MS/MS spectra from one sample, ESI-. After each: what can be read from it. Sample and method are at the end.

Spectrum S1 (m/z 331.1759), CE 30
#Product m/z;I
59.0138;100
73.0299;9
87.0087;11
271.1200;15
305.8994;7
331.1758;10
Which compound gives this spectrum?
The ion is C16H27O7-. Estimated probability 0.98. RT 993 s.
Assigned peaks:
  m/z 59.0138 C2H3O2-
  m/z 73.0299 C3H5O2-
  m/z 87.0087 C3H3O3-
  m/z 331.1758 C16H27O7- precursor

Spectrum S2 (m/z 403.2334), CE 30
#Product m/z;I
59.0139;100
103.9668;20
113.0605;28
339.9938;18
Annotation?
The ion is C20H35O8-. Estimated probability 0.92. RT 993 s.
Assigned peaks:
  m/z 59.0139 C2H3O2-
  m/z 113.0605 C6H9O2-

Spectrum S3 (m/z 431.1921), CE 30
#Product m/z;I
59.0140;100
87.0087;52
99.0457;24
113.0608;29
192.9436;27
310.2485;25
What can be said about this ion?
The ion is C20H31O10-. Estimated probability 0.95. RT 993 s.
Assigned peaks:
  m/z 59.0140 C2H3O2-
  m/z 87.0087 C3H3O3-
  m/z 99.0457 C5H7O2-
  m/z 113.0608 C6H9O2-

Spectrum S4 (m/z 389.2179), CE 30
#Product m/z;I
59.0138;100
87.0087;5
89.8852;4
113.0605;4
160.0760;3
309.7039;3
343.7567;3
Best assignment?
The ion is C19H33O8-. Estimated probability 0.95. RT 993 s.
Assigned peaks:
  m/z 59.0138 C2H3O2-
  m/z 87.0087 C3H3O3-

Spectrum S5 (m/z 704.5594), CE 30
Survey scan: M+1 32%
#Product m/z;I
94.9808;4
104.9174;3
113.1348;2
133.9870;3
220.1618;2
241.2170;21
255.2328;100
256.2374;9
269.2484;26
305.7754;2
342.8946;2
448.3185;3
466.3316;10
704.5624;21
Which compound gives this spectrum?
The ion is C39H79NO7P-. Class: Glycerophospholipids. Estimated probability 0.98. RT 994 s.
Assigned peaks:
  m/z 241.2170 C15H29O2-
  m/z 255.2328 C16H31O2-
  m/z 269.2484 C17H33O2-
  m/z 466.3316 C23H49NO6P-
  m/z 704.5624 C39H79NO7P- precursor

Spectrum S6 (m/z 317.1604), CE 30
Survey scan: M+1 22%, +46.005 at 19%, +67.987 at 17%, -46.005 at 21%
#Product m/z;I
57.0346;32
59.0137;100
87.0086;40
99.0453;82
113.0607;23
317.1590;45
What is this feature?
The ion is C15H25O7-. Estimated probability 0.92. RT 994 s.
Assigned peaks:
  m/z 57.0346 C3H5O-
  m/z 59.0137 C2H3O2-
  m/z 87.0086 C3H3O3-
  m/z 99.0453 C5H7O2-
  m/z 113.0607 C6H9O2-
  m/z 317.1590 C15H25O7- precursor

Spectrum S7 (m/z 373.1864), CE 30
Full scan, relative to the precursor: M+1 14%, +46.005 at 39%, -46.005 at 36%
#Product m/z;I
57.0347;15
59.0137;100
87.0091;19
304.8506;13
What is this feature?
The ion is C18H29O8-. Estimated probability 0.98. RT 994 s.
Assigned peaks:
  m/z 57.0347 C3H5O-
  m/z 59.0137 C2H3O2-
  m/z 87.0091 C3H3O3-

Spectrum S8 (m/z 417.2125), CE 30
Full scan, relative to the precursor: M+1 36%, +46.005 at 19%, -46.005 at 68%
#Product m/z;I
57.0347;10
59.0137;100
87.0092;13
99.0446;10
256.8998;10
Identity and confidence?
The ion is C20H33O9-. Estimated probability 0.92. RT 994 s.
Assigned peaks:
  m/z 57.0347 C3H5O-
  m/z 59.0137 C2H3O2-
  m/z 87.0092 C3H3O3-
  m/z 99.0446 C5H7O2-

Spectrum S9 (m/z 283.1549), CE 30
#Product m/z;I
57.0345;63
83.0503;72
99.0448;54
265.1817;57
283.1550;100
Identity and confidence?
The ion is C15H23O5-. Estimated probability 0.96. RT 995 s.
Assigned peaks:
  m/z 57.0345 C3H5O-
  m/z 83.0503 C5H7O-
  m/z 99.0448 C5H7O2-
  m/z 283.1550 C15H23O5- precursor

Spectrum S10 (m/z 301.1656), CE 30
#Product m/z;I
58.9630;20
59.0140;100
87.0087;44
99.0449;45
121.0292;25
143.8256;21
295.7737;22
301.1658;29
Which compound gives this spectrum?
The ion is C15H25O6-. Estimated probability 0.99. RT 996 s.
Assigned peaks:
  m/z 59.0140 C2H3O2-
  m/z 87.0087 C3H3O3-
  m/z 99.0449 C5H7O2-
  m/z 121.0292 C7H5O2-
  m/z 301.1658 C15H25O6- precursor

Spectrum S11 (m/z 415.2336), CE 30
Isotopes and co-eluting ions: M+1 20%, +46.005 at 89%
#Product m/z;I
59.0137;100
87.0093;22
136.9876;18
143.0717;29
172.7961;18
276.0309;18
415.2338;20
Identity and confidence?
The ion is C21H35O8-. Estimated probability 0.98. RT 996 s.
Assigned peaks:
  m/z 59.0137 C2H3O2-
  m/z 87.0093 C3H3O3-
  m/z 143.0717 C7H11O3-
  m/z 415.2338 C21H35O8- precursor

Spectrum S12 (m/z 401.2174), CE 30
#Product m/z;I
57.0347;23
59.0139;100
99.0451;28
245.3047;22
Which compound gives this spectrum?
The ion is C20H33O8-. Estimated probability 0.92. RT 996 s.
Assigned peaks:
  m/z 57.0347 C3H5O-
  m/z 59.0139 C2H3O2-
  m/z 99.0451 C5H7O2-

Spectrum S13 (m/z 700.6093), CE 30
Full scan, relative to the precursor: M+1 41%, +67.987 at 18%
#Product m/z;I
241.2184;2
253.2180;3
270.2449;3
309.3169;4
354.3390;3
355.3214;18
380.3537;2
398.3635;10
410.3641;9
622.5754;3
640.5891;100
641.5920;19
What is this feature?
[M+CH3COO]- of Cer 39:0;O4, C39H79NO5. Estimated probability 0.96. RT 997 s.
Assigned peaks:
  m/z 309.3169 C21H41O-
  m/z 355.3214 C22H43O3-
  m/z 398.3635 C24H48NO3-
  m/z 410.3641 C25H48NO3-
  m/z 640.5891 C39H78NO5- (C2H4O2 lost)

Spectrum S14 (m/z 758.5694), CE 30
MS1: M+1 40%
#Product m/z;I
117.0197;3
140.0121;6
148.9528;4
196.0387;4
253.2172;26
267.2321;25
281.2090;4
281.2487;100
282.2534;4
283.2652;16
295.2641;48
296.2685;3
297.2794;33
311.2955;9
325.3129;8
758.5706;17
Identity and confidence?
phosphatidylethanolamine; PE 37:1; C42H82NO8P; [M-H]-. RT 997 s.
Assigned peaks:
  m/z 140.0121 C2H7NO4P-
  m/z 196.0387 C5H11NO5P-
  m/z 253.2172 C16H29O2-
  m/z 267.2321 C17H31O2-
  m/z 281.2487 C18H33O2-
  m/z 283.2652 C18H35O2-
  m/z 295.2641 C19H35O2-
  m/z 297.2794 C19H37O2-
  m/z 311.2955 C20H39O2-
  m/z 758.5706 C42H81NO8P- precursor

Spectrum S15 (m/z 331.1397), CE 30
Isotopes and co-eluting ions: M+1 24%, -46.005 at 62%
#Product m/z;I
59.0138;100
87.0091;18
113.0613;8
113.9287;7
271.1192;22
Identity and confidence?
The ion is C15H23O8-. Estimated probability 0.99. RT 997 s.
Assigned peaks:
  m/z 59.0138 C2H3O2-
  m/z 87.0091 C3H3O3-
  m/z 113.0613 C6H9O2-
  m/z 271.1192 C13H19O6- (C2H4O2 lost)

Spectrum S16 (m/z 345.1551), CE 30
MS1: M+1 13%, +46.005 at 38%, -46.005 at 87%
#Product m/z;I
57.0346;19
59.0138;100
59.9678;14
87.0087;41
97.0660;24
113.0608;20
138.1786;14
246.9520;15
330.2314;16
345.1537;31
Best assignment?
The ion is C16H25O8-. Estimated probability 0.97. RT 997 s.
Assigned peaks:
  m/z 57.0346 C3H5O-
  m/z 59.0138 C2H3O2-
  m/z 87.0087 C3H3O3-
  m/z 97.0660 C6H9O-
  m/z 113.0608 C6H9O2-
  m/z 345.1537 C16H25O8- precursor

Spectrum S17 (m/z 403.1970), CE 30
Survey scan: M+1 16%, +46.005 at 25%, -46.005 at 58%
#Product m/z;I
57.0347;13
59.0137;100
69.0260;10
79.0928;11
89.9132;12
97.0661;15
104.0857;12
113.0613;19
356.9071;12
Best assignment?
The ion is C19H31O9-. Estimated probability 0.99. RT 997 s.
Assigned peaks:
  m/z 57.0347 C3H5O-
  m/z 59.0137 C2H3O2-
  m/z 97.0661 C6H9O-
  m/z 113.0613 C6H9O2-

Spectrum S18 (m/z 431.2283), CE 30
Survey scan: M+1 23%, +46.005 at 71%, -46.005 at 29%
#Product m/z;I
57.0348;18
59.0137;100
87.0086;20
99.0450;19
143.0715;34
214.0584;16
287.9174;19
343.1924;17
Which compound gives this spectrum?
Best ion formula, uncertain: C21H35O9-. Estimated probability 0.57. RT 997 s.
Assigned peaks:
  m/z 57.0348 C3H5O-
  m/z 59.0137 C2H3O2-
  m/z 87.0086 C3H3O3-
  m/z 99.0450 C5H7O2-
  m/z 143.0715 C7H11O3-

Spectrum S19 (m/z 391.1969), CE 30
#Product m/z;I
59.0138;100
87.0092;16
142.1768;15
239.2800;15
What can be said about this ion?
The ion is C18H31O9-. Estimated probability 0.91. RT 998 s.
Assigned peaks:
  m/z 59.0138 C2H3O2-
  m/z 87.0092 C3H3O3-

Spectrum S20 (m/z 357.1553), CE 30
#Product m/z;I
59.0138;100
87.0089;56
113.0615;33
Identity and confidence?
The ion is C17H25O8-. Estimated probability 0.97. RT 998 s.
Assigned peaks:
  m/z 59.0138 C2H3O2-
  m/z 87.0089 C3H3O3-
  m/z 113.0615 C6H9O2-

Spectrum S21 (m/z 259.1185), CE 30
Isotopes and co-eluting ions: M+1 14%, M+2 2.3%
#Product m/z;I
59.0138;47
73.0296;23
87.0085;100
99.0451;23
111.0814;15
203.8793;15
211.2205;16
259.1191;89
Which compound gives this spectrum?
The ion is C12H19O6-. Estimated probability 1.00. RT 998 s.
Assigned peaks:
  m/z 59.0138 C2H3O2-
  m/z 73.0296 C3H5O2-
  m/z 87.0085 C3H3O3-
  m/z 99.0451 C5H7O2-
  m/z 111.0814 C7H11O-
  m/z 259.1191 C12H19O6- precursor

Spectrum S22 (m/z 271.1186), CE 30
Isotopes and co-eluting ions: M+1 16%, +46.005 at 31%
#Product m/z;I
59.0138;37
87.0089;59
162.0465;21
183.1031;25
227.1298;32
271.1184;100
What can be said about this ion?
The ion is C13H19O6-. Estimated probability 0.99. RT 998 s.
Assigned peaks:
  m/z 59.0138 C2H3O2-
  m/z 87.0089 C3H3O3-
  m/z 183.1031 C10H15O3- (C3H4O3 lost)
  m/z 227.1298 C12H19O4- (CO2 lost)
  m/z 271.1184 C13H19O6- precursor

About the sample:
Organism: Caenorhabditis elegans
Instrument: Thermo Orbitrap ID-X Tribrid
Time: day 1 adult
Material: whole worms (day 1 adults)
Method: negative mode lipidomics, C18
Medium: NGM plates with OP50, 51 mM NaCl
Genotype: osm-8(dr170) mutant
Sample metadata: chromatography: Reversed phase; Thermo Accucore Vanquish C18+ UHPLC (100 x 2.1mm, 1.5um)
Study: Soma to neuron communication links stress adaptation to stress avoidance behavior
